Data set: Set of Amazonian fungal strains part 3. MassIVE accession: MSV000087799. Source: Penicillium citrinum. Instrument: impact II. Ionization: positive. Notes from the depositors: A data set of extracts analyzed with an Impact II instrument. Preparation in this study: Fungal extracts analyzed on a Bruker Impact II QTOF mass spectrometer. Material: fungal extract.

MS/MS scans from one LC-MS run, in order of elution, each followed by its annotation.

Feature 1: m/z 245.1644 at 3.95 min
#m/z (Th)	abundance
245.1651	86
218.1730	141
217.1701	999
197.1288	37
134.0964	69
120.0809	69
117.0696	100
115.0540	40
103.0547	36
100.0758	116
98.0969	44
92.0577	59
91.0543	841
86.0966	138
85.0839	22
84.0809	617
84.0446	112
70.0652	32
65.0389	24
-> C15H21N2O+; most likely C15H20N2O as [M+H]+. No structure assigned. Estimated probability 0.95.
Fragment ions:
245.1651: C15H21N2O+ precursor
217.1701: C14H21N2+ loss of CO
134.0964: C9H12N+
120.0809: C8H10N+
117.0696: C9H9+
100.0758: C5H10NO+
98.0969: C6H12N+
91.0543: C7H7+
86.0966: C5H12N+
84.0809: C5H10N+
84.0446: C4H6NO+
Structure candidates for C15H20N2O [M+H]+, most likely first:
Verruculotoxin, OC1=NC(Cc2ccccc2)CN2CCCCC12: 0.35
other: 0.65

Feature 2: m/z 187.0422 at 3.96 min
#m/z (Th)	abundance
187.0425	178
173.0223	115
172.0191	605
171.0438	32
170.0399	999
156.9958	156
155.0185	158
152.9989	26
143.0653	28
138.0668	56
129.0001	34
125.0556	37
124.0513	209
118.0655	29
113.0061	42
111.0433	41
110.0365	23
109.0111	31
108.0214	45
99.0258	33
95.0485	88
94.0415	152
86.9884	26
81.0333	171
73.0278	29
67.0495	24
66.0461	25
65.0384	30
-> C8H11O3S+; most likely C8H10O3S as [M+H]+. No structure assigned. Estimated probability 0.98.
Fragment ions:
187.0425: C8H11O3S+ precursor
172.0191: C7H8O3S+•
170.0399: C8H10O2S+•
156.9958: C6H5O3S+ loss of C2H6
124.0513: C7H8O2+•
113.0061: C5H5OS+ loss of C3H6O2
111.0433: C6H7O2+ loss of C2H4OS
95.0485: C6H7O+ loss of C2H4O2S
94.0415: C6H6O+•
81.0333: C5H5O+

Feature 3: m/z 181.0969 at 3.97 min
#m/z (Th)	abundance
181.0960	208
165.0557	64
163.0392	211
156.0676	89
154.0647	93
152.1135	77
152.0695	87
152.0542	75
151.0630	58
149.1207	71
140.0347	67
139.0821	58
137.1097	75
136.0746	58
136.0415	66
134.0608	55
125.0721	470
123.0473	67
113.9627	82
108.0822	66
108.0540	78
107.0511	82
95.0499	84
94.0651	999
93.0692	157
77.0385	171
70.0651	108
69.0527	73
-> Ion formula C9H13N2O2+; adduct and structure open. Estimated probability 0.94.
Fragment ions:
181.0960: C9H13N2O2+ precursor
134.0608: C8H8NO+ loss of CH5NO
95.0499: C6H7O+ loss of C3H6N2O
94.0651: C6H8N+ loss of C3H5NO2
93.0692: C7H9+ loss of C2H4N2O2
77.0385: C6H5+
70.0651: C4H8N+

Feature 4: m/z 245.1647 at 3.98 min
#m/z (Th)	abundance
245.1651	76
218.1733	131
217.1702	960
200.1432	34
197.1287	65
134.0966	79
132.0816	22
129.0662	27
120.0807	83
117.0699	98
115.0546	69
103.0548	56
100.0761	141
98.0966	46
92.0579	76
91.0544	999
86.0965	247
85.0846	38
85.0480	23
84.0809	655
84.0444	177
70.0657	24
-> C15H21N2O+; most likely C15H20N2O as [M+H]+. No structure assigned. Class: Carboxylic acids and derivatives. Estimated probability 0.94.
Fragment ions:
245.1651: C15H21N2O+ precursor
217.1702: C14H21N2+ loss of CO
134.0966: C9H12N+
120.0807: C8H10N+
117.0699: C9H9+
115.0546: C9H7+
103.0548: C8H7+
100.0761: C5H10NO+
98.0966: C6H12N+
91.0544: C7H7+
86.0965: C5H12N+
84.0809: C5H10N+
84.0444: C4H6NO+
Structure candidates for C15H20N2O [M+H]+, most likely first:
Verruculotoxin, OC1=NC(Cc2ccccc2)CN2CCCCC12: 0.35
other: 0.65

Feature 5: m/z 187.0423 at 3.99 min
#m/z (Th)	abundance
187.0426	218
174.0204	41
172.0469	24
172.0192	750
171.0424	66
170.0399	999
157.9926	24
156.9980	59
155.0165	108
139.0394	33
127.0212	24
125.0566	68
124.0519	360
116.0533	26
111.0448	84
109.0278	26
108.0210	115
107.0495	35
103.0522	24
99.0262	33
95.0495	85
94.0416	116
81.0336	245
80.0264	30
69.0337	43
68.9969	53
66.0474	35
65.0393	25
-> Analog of Tolmesoxide (COc1cc(C)c([S+](C)[O-])cc1OC); mass difference -28.0313, -C2H4. Ion C8H11O3S+, neutral C8H10O3S. The link is tentative.
Fragment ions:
187.0426: C8H11O3S+ precursor
172.0192: C7H8O3S+•
170.0399: C8H10O2S+•
155.0165: C7H7O2S+ loss of CH4O
127.0212: C6H7OS+ loss of C2H4O2
124.0519: C7H8O2+•
111.0448: C6H7O2+ loss of C2H4OS
109.0278: C6H5O2+ loss of C2H6OS
107.0495: C7H7O+ loss of CH4O2S
81.0336: C5H5O+

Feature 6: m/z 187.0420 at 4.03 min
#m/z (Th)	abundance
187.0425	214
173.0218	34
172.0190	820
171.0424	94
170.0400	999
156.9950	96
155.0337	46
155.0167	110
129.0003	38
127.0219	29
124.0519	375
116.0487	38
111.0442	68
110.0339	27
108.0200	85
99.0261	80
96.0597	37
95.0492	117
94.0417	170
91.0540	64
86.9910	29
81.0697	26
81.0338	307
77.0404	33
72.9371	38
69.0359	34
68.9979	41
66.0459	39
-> C8H11O3S+; most likely C8H10O3S as [M+H]+. No structure assigned. Estimated probability 0.99.
Fragment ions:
187.0425: C8H11O3S+ precursor
172.0190: C7H8O3S+•
170.0400: C8H10O2S+•
156.9950: C6H5O3S+ loss of C2H6
155.0167: C7H7O2S+ loss of CH4O
124.0519: C7H8O2+•
111.0442: C6H7O2+ loss of C2H4OS
99.0261: C5H7S+ loss of C3H4O3
95.0492: C6H7O+ loss of C2H4O2S
94.0417: C6H6O+•
91.0540: C7H7+ loss of CH4O3S
81.0338: C5H5O+
68.9979: C3HO2+

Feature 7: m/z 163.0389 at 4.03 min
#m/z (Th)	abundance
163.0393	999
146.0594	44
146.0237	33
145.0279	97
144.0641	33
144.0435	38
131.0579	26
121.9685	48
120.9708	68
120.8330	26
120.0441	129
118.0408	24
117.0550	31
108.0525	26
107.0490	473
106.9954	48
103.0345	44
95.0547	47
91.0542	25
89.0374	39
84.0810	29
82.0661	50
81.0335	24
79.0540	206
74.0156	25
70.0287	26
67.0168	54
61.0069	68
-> C9H7O3+; most likely C9H6O3 as [M+H]+. No structure assigned. Estimated probability 0.91.
Fragment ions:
163.0393: C9H7O3+ precursor
145.0279: C9H5O2+ loss of H2O
107.0490: C7H7O+ loss of C2O2
91.0542: C7H7+ loss of C2O3
81.0335: C5H5O+ loss of C4H2O2
79.0540: C6H7+ loss of C3O3
Structure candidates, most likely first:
6-Hydroxy-2H-chromen-2-one, O=c1ccc2cc(O)ccc2o1 as [M+H]+: 0.06
chromenylium-6,7-diol, Oc1cc2ccc[o+]c2cc1O as [M]+: 0.05
other: 0.89

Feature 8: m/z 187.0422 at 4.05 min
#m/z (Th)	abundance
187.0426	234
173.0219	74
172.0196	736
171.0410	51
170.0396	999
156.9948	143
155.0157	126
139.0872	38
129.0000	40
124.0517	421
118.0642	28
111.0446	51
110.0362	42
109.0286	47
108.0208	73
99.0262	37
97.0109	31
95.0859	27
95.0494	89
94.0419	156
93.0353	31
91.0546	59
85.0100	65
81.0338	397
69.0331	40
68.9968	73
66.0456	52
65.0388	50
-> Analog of Tolmesoxide (COc1cc(C)c([S+](C)[O-])cc1OC); mass difference -28.0313, -C2H4. Ion C8H11O3S+, neutral C8H10O3S. The scaffold is a hypothesis.
Fragment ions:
187.0426: C8H11O3S+ precursor
172.0196: C7H8O3S+•
170.0396: C8H10O2S+•
156.9948: C6H5O3S+ loss of C2H6
155.0157: C7H7O2S+ loss of CH4O
124.0517: C7H8O2+•
111.0446: C6H7O2+ loss of C2H4OS
109.0286: C6H5O2+ loss of C2H6OS
91.0546: C7H7+ loss of CH4O3S
81.0338: C5H5O+

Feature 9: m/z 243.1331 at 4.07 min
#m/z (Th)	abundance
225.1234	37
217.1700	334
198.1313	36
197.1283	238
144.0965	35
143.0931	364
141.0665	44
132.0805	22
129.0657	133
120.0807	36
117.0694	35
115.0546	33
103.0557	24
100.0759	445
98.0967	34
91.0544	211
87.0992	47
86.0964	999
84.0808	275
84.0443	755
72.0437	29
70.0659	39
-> C11H19N2O4+; most likely C11H18N2O4 as [M+H]+. No structure assigned. Estimated probability 0.91.
Fragment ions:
197.1283: C10H17N2O2+ loss of CH2O2
141.0665: C6H9N2O2+
129.0657: C5H9N2O2+
100.0759: C5H10NO+
91.0544: C7H7+
86.0964: C5H12N+
84.0808: C5H10N+
84.0443: C4H6NO+
Structure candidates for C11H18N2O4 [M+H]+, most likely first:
CC(C)CC1NC(=O)C(CCC(=O)O)NC1=O: 0.07
3-(5-butan-2-yl-3,6-dioxopiperazin-2-yl)propanoic acid, CCC(C)C1NC(=O)C(CCC(=O)O)NC1=O: 0.03
other: 0.90

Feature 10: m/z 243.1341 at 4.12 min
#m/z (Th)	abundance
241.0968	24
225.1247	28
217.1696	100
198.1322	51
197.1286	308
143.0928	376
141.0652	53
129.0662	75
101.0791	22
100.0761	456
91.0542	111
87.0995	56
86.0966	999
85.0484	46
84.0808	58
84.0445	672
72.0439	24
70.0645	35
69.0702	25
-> C11H19N2O4+; most likely C11H18N2O4 as [M+H]+. No structure assigned. Estimated probability 0.91.
Fragment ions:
197.1286: C10H17N2O2+ loss of CH2O2
141.0652: C6H9N2O2+
129.0662: C5H9N2O2+
100.0761: C5H10NO+
91.0542: C7H7+
86.0966: C5H12N+
84.0808: C5H10N+
84.0445: C4H6NO+
Structure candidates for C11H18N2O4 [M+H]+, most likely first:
CC(C)CC1NC(=O)C(CCC(=O)O)NC1=O: 0.18
other: 0.82

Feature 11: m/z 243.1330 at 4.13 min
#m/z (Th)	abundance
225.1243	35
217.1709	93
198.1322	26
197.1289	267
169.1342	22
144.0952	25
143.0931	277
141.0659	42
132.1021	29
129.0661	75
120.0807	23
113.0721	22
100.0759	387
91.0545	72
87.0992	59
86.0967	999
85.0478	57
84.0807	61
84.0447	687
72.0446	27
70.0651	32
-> C11H19N2O4+; most likely C11H18N2O4 as [M+H]+. No structure assigned. Estimated probability 0.92.
Fragment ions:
197.1289: C10H17N2O2+ loss of CH2O2
141.0659: C6H9N2O2+
129.0661: C5H9N2O2+
100.0759: C5H10NO+
91.0545: C7H7+
86.0967: C5H12N+
84.0807: C5H10N+
84.0447: C4H6NO+
Structure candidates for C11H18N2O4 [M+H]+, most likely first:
CC(C)CC1NC(=O)C(CCC(=O)O)NC1=O: 0.18
other: 0.82

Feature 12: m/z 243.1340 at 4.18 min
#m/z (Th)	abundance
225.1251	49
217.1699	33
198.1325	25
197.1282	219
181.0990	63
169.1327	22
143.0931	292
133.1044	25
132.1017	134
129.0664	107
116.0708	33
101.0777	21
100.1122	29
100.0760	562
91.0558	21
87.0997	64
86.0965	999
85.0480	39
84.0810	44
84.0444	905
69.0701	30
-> Ion formula C11H19N2O4+; adduct and structure open. Estimated probability 1.00.
Fragment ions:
197.1282: C10H17N2O2+ loss of CH2O2
132.1017: C6H14NO2+
129.0664: C5H9N2O2+
100.0760: C5H10NO+
86.0965: C5H12N+
84.0810: C5H10N+
84.0444: C4H6NO+
